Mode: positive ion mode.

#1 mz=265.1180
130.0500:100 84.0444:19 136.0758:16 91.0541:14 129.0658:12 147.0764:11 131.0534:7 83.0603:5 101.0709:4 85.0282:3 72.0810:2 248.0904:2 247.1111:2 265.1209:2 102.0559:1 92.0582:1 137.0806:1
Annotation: C13H16N2O4, seen as [M+H]+. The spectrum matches Phenylacetylglutamine, NC(=O)CCC(NC(=O)Cc1ccccc1)C(=O)O (MSI level 2). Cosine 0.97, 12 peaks. It comes off at 85 s.
Peaks: 83.0603 = C4H7N2+ (C9H10O4 lost); 84.0444 = C4H6NO+ (C9H11NO3 lost); 91.0541 = C7H7+ benzyl/tropylium; 101.0709 = C4H9N2O+ (C9H8O3 lost); 129.0658 = C5H9N2O2+ (C8H8O2 lost); 130.0500 = C5H8NO3+ from *C(CCC(N)=O)C(=O)O; 136.0758 = C8H10NO+ from *NC(=O)Cc1ccccc1; 147.0764 = C5H11N2O3+ from *NC(CCC(N)=O)C(=O)O; 248.0904 = C13H14NO4+ (NH3 lost); 265.1209 = C13H17N2O4+ precursor

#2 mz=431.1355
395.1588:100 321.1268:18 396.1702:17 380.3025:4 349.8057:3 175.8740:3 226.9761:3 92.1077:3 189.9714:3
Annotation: No annotation. It comes off at 90 s.

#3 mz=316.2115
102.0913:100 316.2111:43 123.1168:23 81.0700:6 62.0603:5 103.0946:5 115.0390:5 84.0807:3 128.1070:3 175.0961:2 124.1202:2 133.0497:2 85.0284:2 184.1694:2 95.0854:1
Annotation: Likely formula C16H29NO5 ([M+H]+, ion C16H30NO5+). Estimated probability 0.91. It comes off at 98 s.
Peaks: 62.0603 = C2H8NO+; 81.0700 = C6H9+; 102.0913 = C5H12NO+; 115.0390 = C5H7O3+; 123.1168 = C9H15+ (C7H15NO5 lost); 316.2111 = C16H30NO5+ precursor
Chance of each structure for C16H29NO5 [M+H]+: COC(=O)CCC(=O)OCCN1C(C)(C)CC(O)CC1(C)C: 0.11; CC1(C)CC(OC(=O)CCCC(=O)O)CC(C)(C)N1CCO (in silico): 0.03; COC(=O)CCC(=O)OC1CC(C)(C)N(CCO)C(C)(C)C1 (in silico): 0.03; none of these: 0.83

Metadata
Source: Homo sapiens
Mass spectrometer: Q Exactive
Preparation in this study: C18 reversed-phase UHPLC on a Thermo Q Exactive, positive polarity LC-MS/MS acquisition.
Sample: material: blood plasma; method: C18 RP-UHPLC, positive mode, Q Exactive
Title: ONR HumanStudy
